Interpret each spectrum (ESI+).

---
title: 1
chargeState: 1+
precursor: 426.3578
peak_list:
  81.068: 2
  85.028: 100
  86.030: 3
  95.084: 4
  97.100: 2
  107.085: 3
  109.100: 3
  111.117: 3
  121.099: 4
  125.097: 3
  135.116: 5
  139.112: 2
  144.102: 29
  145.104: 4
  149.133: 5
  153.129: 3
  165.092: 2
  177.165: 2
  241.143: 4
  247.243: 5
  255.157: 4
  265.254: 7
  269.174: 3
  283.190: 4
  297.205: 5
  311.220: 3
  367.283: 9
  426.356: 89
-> CAR 18:1, C25H47NO4, [M+H]+; acylcarnitine by its class-specific fragments. The chain is known only by its carbons and double bonds. RT 4.2 min.
Peak assignments: 426.356 precursor; 367.283 C22H39O4+ loss of C3H9N; 297.205 C17H29O4+; 283.190 C16H27O4+; 265.254 C18H33O+; 255.157 C14H23O4+; 241.143 C13H21O4+; 144.102 C7H14NO2+; 135.116 C10H15+; 85.028 C4H5O2+

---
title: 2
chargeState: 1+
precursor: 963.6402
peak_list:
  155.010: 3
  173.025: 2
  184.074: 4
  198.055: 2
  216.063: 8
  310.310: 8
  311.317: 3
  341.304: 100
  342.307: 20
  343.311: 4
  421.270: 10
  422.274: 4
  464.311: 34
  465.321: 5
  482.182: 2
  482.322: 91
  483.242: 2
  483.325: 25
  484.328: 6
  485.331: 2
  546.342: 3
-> Composition C46H97N2O14P2+; not identified further. Class: Glycerophospholipids. RT 4.2 min.
Peak assignments: 464.311 C23H47NO6P+; 341.304 C21H41O3+; 310.310 C20H40NO+; 216.063 C5H15NO6P+

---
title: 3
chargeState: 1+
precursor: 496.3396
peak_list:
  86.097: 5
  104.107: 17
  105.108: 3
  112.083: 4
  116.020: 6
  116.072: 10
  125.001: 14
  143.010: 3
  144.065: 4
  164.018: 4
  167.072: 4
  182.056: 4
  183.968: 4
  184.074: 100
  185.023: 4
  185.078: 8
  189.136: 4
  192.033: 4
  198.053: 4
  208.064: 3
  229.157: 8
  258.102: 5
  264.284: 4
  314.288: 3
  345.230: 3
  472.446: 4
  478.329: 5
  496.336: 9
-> Fragments are those of a lysophosphatidylcholine. Mass fits LPC 16:0, C24H50NO7P, as [M+H]+. Branching and the place of the chain on the backbone are not determined. RT 4.3 min.
Peak assignments: 496.336 precursor; 478.329 C24H49NO6P+ loss of H2O; 229.157 C16H21O+; 104.107 C5H14NO+; 86.097 C5H12N+

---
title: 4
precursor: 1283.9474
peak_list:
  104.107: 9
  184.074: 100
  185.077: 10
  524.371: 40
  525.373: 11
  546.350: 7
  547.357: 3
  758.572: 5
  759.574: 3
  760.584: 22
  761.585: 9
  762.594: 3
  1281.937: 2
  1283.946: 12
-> Not annotated. RT 4.3 min.

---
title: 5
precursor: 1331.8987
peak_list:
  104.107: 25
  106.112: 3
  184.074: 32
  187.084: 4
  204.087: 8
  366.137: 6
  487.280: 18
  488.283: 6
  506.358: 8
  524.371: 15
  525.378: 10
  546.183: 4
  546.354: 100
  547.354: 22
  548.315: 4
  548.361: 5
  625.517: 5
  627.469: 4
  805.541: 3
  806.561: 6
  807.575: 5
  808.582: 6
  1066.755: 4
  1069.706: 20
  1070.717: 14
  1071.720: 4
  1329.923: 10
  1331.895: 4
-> No confident match or formula. RT 4.4 min.

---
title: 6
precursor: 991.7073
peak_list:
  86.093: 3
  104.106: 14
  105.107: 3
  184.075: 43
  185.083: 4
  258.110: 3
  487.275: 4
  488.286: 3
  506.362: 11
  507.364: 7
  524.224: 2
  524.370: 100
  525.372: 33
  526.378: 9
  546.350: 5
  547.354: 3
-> No annotation. RT 4.4 min.

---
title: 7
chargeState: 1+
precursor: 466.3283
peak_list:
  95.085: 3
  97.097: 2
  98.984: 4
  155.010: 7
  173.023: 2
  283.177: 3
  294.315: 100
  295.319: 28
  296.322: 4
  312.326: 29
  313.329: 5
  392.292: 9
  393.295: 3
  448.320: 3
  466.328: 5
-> Ion C23H49NO6P+, likely [M+H]+ of C23H48NO6P; structure open. Class: Glycerophospholipids. RT 4.5 min.
Peak assignments: 466.328 precursor; 392.292 C20H43NO4P+ loss of C3H6O2; 312.326 C20H42NO+; 294.315 C20H40N+; 155.010 C3H8O5P+; 98.984 H4O4P+
Candidates for C23H48NO6P [M+H]+, with the chance of each: 9% CCCCCCCCC=CCCCCCCCCNCCOP(=O)(O)OCC(O)CO (in silico); 91% none of these

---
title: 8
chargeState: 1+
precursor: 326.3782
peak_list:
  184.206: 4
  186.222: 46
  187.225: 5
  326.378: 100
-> Didecyl-dimethylammonium, CCCCCCCCCC[N+](C)(C)CCCCCCCCCC or a close isomer (C22H48N, [M]+). Class: Organonitrogen compounds. RT 4.6 min.
Peak assignments: 326.378 precursor; 186.222 C12H28N+; 184.206 C12H26N+
Candidates for C22H48N [M]+, with the chance of each: 48% Didecyl-dimethylammonium, CCCCCCCCCC[N+](C)(C)CCCCCCCCCC; 52% none of these

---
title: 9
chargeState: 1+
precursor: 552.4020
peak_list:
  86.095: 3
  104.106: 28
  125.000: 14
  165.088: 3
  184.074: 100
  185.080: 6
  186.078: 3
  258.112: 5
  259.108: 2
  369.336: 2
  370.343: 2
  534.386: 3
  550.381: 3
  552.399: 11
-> Level 3: LPC 20:0 | C28H58NO7P | [M+H]+. The spectrum gives chain length, not branching or attachment site. RT 4.6 min.
Peak assignments: 552.399 precursor; 125.000 C2H6O4P+; 104.106 C5H14NO+

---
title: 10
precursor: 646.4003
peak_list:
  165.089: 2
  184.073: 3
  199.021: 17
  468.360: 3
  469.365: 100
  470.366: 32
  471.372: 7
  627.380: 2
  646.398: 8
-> Not annotated. RT 4.6 min.

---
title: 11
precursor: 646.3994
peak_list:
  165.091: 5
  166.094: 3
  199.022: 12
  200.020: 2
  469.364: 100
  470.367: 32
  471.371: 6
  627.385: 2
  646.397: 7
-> Unassigned. RT 4.6 min.

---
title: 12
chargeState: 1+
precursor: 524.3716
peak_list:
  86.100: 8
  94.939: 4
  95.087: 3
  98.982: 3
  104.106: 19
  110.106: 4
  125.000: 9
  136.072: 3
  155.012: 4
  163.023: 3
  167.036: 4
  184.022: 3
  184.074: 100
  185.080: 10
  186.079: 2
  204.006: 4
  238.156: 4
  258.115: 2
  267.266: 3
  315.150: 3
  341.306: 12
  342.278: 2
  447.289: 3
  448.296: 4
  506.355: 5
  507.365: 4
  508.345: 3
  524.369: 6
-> lysophosphatidylcholine; LPC 18:0; C26H54NO7P; [M+H]+. Branching and the place of the chain on the backbone are not determined. RT 4.7 min.
Peak assignments: 524.369 precursor; 185.080 C9H13O4+; 125.000 C2H6O4P+; 104.106 C5H14NO+

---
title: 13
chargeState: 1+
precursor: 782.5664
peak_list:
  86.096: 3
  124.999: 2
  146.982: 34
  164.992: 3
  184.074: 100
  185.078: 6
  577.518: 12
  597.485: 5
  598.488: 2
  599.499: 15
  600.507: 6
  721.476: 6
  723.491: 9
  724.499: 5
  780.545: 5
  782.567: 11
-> Composition C42H82NNaO8P+; not identified further. Class: Glycerophospholipids. RT 5.3 min.
Peak assignments: 782.567 precursor; 723.491 C39H73NaO8P+ loss of C3H9N; 146.982 C2H5NaO4P+

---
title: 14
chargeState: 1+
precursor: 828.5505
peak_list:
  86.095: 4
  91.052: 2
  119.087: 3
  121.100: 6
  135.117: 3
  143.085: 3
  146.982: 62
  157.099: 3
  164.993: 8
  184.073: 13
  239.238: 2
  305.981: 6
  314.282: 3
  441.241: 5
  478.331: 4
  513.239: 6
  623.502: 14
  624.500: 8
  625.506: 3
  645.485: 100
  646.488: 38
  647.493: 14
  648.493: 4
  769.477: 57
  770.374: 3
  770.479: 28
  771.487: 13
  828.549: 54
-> Composition C46H80NNaO8P+; not identified further. RT 5.6 min.
Peak assignments: 828.549 precursor; 771.487 C43H73NaO8P+ loss of C3H7N; 769.477 C43H71NaO8P+ loss of C3H9N; 624.500 C40H66NO4+; 513.239 C27H39NaO6P+; 164.993 C2H7NaO5P+; 146.982 C2H5NaO4P+; 121.100 C9H13+

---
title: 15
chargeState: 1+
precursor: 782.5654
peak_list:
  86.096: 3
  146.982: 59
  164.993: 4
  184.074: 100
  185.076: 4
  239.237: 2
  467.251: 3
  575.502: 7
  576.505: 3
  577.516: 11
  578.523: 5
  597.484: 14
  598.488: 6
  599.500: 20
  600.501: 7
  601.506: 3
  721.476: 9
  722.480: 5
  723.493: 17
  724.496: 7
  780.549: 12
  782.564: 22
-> Composition C42H82NNaO8P+; not identified further. RT 5.9 min.
Peak assignments: 782.564 precursor; 723.493 C39H73NaO8P+ loss of C3H9N; 146.982 C2H5NaO4P+

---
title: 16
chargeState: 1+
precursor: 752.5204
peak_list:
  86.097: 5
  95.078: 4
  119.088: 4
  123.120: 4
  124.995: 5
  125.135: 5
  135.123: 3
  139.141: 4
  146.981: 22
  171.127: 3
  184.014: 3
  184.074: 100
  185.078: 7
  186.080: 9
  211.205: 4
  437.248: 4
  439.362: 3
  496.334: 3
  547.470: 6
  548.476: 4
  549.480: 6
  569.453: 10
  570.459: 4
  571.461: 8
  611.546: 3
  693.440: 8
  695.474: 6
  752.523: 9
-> Ion C42H75NO8P+, likely [M+H]+ of C42H74NO8P; structure open. Class: Glycerophospholipids. RT 5.9 min.
Peak assignments: 752.523 precursor; 547.470 C35H63O4+; 184.074 C5H15NO4P+; 86.097 C5H12N+

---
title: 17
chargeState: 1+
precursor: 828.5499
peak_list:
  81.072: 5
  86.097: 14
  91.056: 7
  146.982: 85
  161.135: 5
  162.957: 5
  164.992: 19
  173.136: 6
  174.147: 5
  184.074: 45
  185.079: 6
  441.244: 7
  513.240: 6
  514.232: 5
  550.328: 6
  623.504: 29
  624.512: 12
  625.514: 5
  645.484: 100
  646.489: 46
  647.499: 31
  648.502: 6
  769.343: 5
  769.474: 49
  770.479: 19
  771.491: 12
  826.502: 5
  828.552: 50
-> Composition C46H80NNaO8P+; not identified further. RT 6.2 min.
Peak assignments: 828.552 precursor; 771.491 C43H73NaO8P+ loss of C3H7N; 769.474 C43H71NaO8P+ loss of C3H9N; 623.504 C41H67O4+; 514.232 C26H38NNaO6P+; 513.240 C27H39NaO6P+; 184.074 C12H10NO+; 164.992 C2H7NaO5P+; 146.982 C2H5NaO4P+; 86.097 C5H12N+

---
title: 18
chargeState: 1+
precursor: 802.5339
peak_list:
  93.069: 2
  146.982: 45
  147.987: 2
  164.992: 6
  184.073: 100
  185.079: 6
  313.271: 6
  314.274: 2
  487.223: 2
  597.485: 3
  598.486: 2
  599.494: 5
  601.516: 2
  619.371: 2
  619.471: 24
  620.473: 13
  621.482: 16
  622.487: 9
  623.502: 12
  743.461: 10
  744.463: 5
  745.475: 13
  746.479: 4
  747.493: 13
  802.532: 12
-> Composition C44H78NNaO8P+; not identified further. RT 6.2 min.
Peak assignments: 802.532 precursor; 745.475 C41H71NaO8P+ loss of C3H7N; 743.461 C41H69NaO8P+ loss of C3H9N; 620.473 C35H68NNaO4P+; 313.271 C19H37O3+; 164.992 C2H7NaO5P+; 146.982 C2H5NaO4P+

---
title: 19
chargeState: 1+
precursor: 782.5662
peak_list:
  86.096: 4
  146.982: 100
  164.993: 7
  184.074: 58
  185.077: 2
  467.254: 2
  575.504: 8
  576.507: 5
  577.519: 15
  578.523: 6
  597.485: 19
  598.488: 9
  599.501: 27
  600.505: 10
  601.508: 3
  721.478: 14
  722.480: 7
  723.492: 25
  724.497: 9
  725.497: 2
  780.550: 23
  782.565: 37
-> Ion C42H82NNaO8P+, likely [M+Na]+ of C42H82NO8P; structure open. Class: Glycerophospholipids. RT 6.2 min.
Peak assignments: 782.565 precursor; 723.492 C39H73NaO8P+ loss of C3H9N; 164.993 C2H7NaO5P+; 146.982 C2H5NaO4P+; 86.096 C5H12N+

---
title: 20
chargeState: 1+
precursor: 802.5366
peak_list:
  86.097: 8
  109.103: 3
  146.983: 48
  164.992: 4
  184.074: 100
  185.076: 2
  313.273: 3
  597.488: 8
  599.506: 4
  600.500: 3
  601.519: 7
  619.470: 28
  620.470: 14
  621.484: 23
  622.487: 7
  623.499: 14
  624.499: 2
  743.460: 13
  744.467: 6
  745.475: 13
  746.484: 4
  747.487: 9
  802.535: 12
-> Composition C44H78NNaO8P+; not identified further. Class: Glycerophospholipids. RT 6.2 min.
Peak assignments: 802.535 precursor; 747.487 C41H73NaO8P+ loss of C3H5N; 745.475 C41H71NaO8P+ loss of C3H7N; 743.460 C41H69NaO8P+ loss of C3H9N; 164.992 C2H7NaO5P+; 146.983 C2H5NaO4P+; 86.097 C5H12N+

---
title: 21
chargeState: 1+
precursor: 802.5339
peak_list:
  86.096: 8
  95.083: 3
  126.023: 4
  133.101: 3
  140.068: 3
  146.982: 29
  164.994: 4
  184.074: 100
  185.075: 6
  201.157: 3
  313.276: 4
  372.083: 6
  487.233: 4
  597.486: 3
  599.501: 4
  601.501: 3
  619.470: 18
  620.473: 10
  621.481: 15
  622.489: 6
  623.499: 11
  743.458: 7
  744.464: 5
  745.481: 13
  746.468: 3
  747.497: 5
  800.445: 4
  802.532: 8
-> Composition C44H78NNaO8P+; not identified further. RT 6.4 min.
Peak assignments: 802.532 precursor; 745.481 C41H71NaO8P+ loss of C3H7N; 743.458 C41H69NaO8P+ loss of C3H9N; 622.489 C35H70NNaO4P+; 620.473 C35H68NNaO4P+; 146.982 C2H5NaO4P+; 86.096 C5H12N+

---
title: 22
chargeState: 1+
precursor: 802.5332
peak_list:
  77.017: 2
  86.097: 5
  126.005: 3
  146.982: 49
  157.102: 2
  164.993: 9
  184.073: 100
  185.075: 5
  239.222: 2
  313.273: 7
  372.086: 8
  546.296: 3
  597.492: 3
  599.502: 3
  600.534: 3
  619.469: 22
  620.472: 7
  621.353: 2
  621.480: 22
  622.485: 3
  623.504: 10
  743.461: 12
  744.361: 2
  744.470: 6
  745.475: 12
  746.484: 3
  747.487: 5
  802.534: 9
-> Composition C44H78NNaO8P+; not identified further. Class: Glycerophospholipids. RT 6.4 min.
Peak assignments: 802.534 precursor; 747.487 C41H73NaO8P+ loss of C3H5N; 745.475 C41H71NaO8P+ loss of C3H7N; 743.461 C41H69NaO8P+ loss of C3H9N; 313.273 C19H37O3+; 146.982 C2H5NaO4P+; 86.097 C5H12N+

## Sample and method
Organism or sample type: Mus musculus
Instrument: impact
Material: feces
Genotype: ApoE knockout
Project: ApoE-Knockout Mice Hypoxia Antibiotics
Tags: Fecal, Mouse, Hypoxia
